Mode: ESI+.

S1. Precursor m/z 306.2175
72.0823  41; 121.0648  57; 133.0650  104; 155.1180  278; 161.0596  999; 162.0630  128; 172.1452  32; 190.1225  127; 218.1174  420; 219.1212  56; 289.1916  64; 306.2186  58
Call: Likely formula C17H27N3O2 ([M+H]+, ion C17H28N3O2+). Estimated probability 0.98. RT 48 s.
Assigned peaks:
121.0648 C8H9O+ (loss of C9H19N3O)
133.0650 C9H9O+ (loss of C8H19N3O)
155.1180 C8H15N2O+ (loss of C9H13NO)
161.0596 C10H9O2+ (loss of C7H19N3)
190.1225 C12H16NO+ (loss of C5H12N2O)
218.1174 C13H16NO2+ (loss of C4H12N2)
289.1916 C17H25N2O2+ (loss of NH3)
306.2186 C17H28N3O2+ precursor
Possible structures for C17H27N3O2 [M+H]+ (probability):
COc1ccc(C=CC(=O)NCCCNCCCCN)cc1 27%
COc1ccc(C2CC(O)=NCCCNCCCCN2)cc1 (in silico) 7%
4-(4-methoxyphenyl)-1,5,9-triazacyclotridecan-2-one, COc1ccc(C2CC(=O)NCCCCNCCCN2)cc1 6%
COc1ccc(C=CC(=O)NCCCCNCCCN)cc1 (in silico) 3%
other 57%

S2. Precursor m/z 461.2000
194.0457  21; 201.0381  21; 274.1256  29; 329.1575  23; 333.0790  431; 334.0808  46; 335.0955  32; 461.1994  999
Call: The ion is C19H34NaO11+. Likely class: Fatty Acyls. Another ion of the same compound would help confirm this. Estimated probability 0.94. RT 194 s.
Assigned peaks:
329.1575 C14H26NaO7+ (loss of C5H8O4)
333.0790 C11H18NaO10+ (loss of C8H16O)
335.0955 C11H20NaO10+ (loss of C8H14O)
461.1994 C19H34NaO11+ precursor

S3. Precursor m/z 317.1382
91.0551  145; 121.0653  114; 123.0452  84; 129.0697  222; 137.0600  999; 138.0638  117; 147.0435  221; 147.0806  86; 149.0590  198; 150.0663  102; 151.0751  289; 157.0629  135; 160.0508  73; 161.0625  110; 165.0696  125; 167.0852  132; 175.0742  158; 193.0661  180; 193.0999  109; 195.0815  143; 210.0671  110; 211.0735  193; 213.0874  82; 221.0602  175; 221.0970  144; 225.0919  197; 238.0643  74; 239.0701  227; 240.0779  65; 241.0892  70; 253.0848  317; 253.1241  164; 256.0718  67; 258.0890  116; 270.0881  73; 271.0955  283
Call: Likely formula C18H20O5 ([M+H]+, ion C18H21O5+). Estimated probability 0.91. RT 210 s.
Assigned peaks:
91.0551 C7H7+
121.0653 C8H9O+ (loss of C10H12O4)
129.0697 C10H9+ (loss of C8H12O5)
137.0600 C8H9O2+ (loss of C10H12O3)
147.0435 C9H7O2+ (loss of C9H14O3)
147.0806 C10H11O+ (loss of C8H10O4)
149.0590 C9H9O2+ (loss of C9H12O3)
151.0751 C9H11O2+ (loss of C9H10O3)
165.0696 C13H9+ (loss of C5H12O5)
167.0852 C13H11+ (loss of C5H10O5)
210.0671 C14H10O2+•
221.0602 C15H9O2+ (loss of C3H12O3)
221.0970 C16H13O+ (loss of C2H8O4)
225.0919 C15H13O2+ (loss of C3H8O3)
239.0701 C15H11O3+ (loss of C3H10O2)
258.0890 C15H14O4+•
271.0955 C16H15O4+ (loss of C2H6O)

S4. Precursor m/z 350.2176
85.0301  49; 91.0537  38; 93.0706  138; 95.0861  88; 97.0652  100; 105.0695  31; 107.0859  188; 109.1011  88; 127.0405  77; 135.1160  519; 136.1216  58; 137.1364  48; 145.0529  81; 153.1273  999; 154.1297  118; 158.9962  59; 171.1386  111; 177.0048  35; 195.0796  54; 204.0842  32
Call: Likely formula C16H28O7 ([M+NH4]+, ion C16H32NO7+). Estimated probability 0.95. RT 216 s.
Assigned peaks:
93.0706 C7H9+
95.0861 C7H11+
97.0652 C6H9O+
107.0859 C8H11+
109.1011 C8H13+
135.1160 C10H15+
153.1273 C10H17O+ (loss of C6H15NO6)
171.1386 C10H19O2+ (loss of C6H13NO5)

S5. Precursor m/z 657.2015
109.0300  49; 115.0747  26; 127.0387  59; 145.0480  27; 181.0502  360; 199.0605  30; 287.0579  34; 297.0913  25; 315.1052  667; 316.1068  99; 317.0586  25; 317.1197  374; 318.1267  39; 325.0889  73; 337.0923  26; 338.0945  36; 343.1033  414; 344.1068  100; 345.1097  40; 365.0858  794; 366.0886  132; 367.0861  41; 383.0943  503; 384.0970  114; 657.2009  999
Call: Likely formula C27H38O17 ([M+Na]+, ion C27H38NaO17+). Estimated probability 0.92. RT 222 s.
Assigned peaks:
127.0387 C6H7O3+
181.0502 C9H9O4+
315.1052 C12H20NaO8+
317.1197 C12H22NaO8+
325.0889 C13H18NaO8+
343.1033 C15H19O9+
383.0943 C15H20NaO10+
657.2009 C27H38NaO17+ precursor

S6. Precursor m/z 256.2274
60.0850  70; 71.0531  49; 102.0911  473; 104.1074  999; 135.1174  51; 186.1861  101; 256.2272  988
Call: The ion is C15H30NO2+. Estimated probability 0.92. RT 225 s.
Assigned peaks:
102.0911 C5H12NO+ (loss of C10H18O)
104.1074 C5H14NO+ (loss of C10H16O)
135.1174 C10H15+ (loss of C5H15NO2)
186.1861 C11H24NO+ (loss of C4H6O)
256.2272 C15H30NO2+ precursor

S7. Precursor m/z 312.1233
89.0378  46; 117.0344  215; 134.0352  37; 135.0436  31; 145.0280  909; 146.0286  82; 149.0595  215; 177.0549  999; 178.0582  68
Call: The ion is C18H18NO4+. Estimated probability 1.00. RT 231 s.
Assigned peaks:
89.0378 C7H5+
117.0344 C8H5O+ (loss of C10H13NO3)
145.0280 C9H5O2+ (loss of C9H13NO2)
149.0595 C9H9O2+ (loss of C9H9NO2)
177.0549 C10H9O3+ (loss of C8H9NO)

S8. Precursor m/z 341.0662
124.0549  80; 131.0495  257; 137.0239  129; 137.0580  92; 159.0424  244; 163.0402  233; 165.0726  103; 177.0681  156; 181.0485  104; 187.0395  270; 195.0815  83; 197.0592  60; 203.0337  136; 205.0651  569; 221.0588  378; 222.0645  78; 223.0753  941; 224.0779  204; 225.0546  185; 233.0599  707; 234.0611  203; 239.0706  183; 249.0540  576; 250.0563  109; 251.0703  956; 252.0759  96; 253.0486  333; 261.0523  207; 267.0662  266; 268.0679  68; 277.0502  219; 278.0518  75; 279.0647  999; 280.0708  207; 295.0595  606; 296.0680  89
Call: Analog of 4-(3,4-dihydroxyphenyl)-6,7-dihydroxynaphthalene-2-carboxylic acid (O=C(O)c1cc(-c2ccc(O)c(O)c2)c2cc(O)c(O)cc2c1); mass difference +27.9949, +CO. That gives C18H12O7 ([M+H]+). The formula is firmer than the structure. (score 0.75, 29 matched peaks). RT 249 s.
Assigned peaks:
131.0495 C9H7O+
187.0395 C11H7O3+ (loss of C7H6O4)
197.0592 C13H9O2+ (loss of C5H4O5)
205.0651 C15H9O+ (loss of C3H4O6)
221.0588 C15H9O2+ (loss of C3H4O5)
223.0753 C15H11O2+ (loss of C3H2O5)
225.0546 C14H9O3+ (loss of C4H4O4)
233.0599 C16H9O2+ (loss of C2H4O5)
239.0706 C15H11O3+ (loss of C3H2O4)
249.0540 C16H9O3+ (loss of C2H4O4)
251.0703 C16H11O3+ (loss of C2H2O4)
267.0662 C16H11O4+ (loss of C2H2O3)
277.0502 C17H9O4+ (loss of CH2O2 + H2O)
279.0647 C17H11O4+ (loss of CH2O3)
295.0595 C17H11O5+ (loss of CH2O2)

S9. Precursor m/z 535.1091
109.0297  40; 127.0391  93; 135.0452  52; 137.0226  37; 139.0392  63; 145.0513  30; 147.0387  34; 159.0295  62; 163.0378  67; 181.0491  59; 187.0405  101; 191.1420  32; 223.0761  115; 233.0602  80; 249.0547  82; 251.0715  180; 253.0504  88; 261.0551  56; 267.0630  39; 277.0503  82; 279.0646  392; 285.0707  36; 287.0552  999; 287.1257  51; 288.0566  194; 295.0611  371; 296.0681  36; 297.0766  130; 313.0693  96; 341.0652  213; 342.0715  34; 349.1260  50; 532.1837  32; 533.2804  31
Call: Likely formula C24H22O14 ([M+H]+, ion C24H23O14+). Estimated probability 0.92. RT 250 s.
Assigned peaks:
127.0391 C6H7O3+
139.0392 C7H7O3+
159.0295 C6H7O5+
181.0491 C9H9O4+
223.0761 C15H11O2+
233.0602 C16H9O2+
249.0547 C16H9O3+
253.0504 C15H9O4+
261.0551 C17H9O3+
277.0503 C17H9O4+
279.0646 C17H11O4+
287.0552 C15H11O6+
295.0611 C17H11O5+
297.0766 C17H13O5+
341.0652 C18H13O7+ (loss of C6H10O7)
Possible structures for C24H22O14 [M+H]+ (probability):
UNII-Y21Y84KXUM, O=C(O)CC(=O)OCC1OC(Oc2c(-c3ccc(O)cc3)oc3cc(O)cc(O)c3c2=O)C(O)C(O)C1O 10%
O=C(O)CC(=O)OC1C(O)C(CO)OC(Oc2c(-c3ccc(O)cc3)oc3cc(O)cc(O)c3c2=O)C1O 8%
O=C(O)CC(=O)OC1C(CO)OC(Oc2c(-c3ccc(O)cc3)oc3cc(O)cc(O)c3c2=O)C(O)C1O 5%
other 77%

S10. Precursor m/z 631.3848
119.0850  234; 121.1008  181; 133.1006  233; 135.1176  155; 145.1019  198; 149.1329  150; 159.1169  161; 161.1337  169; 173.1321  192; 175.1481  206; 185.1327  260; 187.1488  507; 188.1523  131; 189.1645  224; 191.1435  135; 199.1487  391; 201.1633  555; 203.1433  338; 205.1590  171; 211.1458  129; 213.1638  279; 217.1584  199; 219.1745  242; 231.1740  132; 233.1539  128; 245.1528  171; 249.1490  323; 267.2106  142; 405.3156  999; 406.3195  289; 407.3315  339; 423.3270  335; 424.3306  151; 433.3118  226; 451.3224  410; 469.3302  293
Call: The ion is C36H55O9+. Estimated probability 0.97. RT 264 s.
Assigned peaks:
119.0850 C9H11+
121.1008 C9H13+
133.1006 C10H13+
135.1176 C10H15+
145.1019 C11H13+
149.1329 C11H17+
159.1169 C12H15+
173.1321 C13H17+
175.1481 C13H19+
185.1327 C14H17+
187.1488 C14H19+
189.1645 C14H21+
191.1435 C13H19O+
199.1487 C15H19+
201.1633 C15H21+
203.1433 C14H19O+
205.1590 C14H21O+
213.1638 C16H21+
217.1584 C15H21O+
219.1745 C15H23O+
231.1740 C16H23O+
233.1539 C15H21O2+
245.1528 C16H21O2+
249.1490 C15H21O3+
267.2106 C20H27+
405.3156 C29H41O+
407.3315 C29H43O+
423.3270 C29H43O2+
433.3118 C30H41O2+ (loss of C6H14O7)
451.3224 C30H43O3+ (loss of C6H12O6)
469.3302 C30H45O4+ (loss of C6H10O5)

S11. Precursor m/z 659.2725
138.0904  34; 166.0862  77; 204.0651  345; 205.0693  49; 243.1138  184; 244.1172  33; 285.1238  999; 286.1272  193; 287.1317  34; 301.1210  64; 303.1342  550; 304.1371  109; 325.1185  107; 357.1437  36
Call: Likely formula C35H38N4O9 ([M+H]+, ion C35H39N4O9+). Likely class: Tetrapyrroles and derivatives. Estimated probability 0.90. RT 295 s.
Assigned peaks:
166.0862 C9H12NO2+
204.0651 C11H10NO3+
243.1138 C14H15N2O2+
285.1238 C16H17N2O3+
303.1342 C16H19N2O4+
325.1185 C18H17N2O4+
Possible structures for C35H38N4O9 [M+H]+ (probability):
COC(=O)C1C(=O)c2c([nH]c(Cc3[nH]c(C=O)c(C)c3CCO)c2C)C1c1[nH]c(C=C2NC(=O)C(C3CO3)=C2C)c(C)c1CCC(=O)O (in silico) 20%
other 80%

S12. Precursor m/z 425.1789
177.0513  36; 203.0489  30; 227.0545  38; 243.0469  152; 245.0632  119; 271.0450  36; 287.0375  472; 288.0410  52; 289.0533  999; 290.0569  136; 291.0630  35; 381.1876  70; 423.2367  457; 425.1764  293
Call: Likely formula C19H30O9 ([M+Na]+, ion C19H30NaO9+). Estimated probability 0.94. RT 297 s.
Assigned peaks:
243.0469 C8H12NaO7+ (loss of C11H18O2)
245.0632 C8H14NaO7+ (loss of C11H16O2)
287.0375 C9H12NaO9+ (loss of C10H18)
289.0533 C9H14NaO9+ (loss of C10H16)
381.1876 C18H30NaO7+ (loss of CO2)
425.1764 C19H30NaO9+ precursor
Possible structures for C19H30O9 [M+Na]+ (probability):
C=CC(C)(CCC=C(C)C)OC1OC(COC(=O)CC(=O)O)C(O)C(O)C1O 49%
CC(C)=CCCC(C)=CCOC1OC(COC(=O)CC(=O)O)C(O)C(O)C1O 18%
other 33%

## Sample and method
Source given for the study: food metagenome
Acquired on: maXis
Study design: Global FoodOmics survey of thousands of food and beverage samples, ethanol-extracted and profiled by untargeted LC-MS/MS. It includes a cider fermentation time series of apple juice and skin sampled over fermentation days across orchards and apple varieties.
This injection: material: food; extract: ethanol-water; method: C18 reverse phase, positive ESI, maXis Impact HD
Project: GFOP - Food - Plate1-26;28
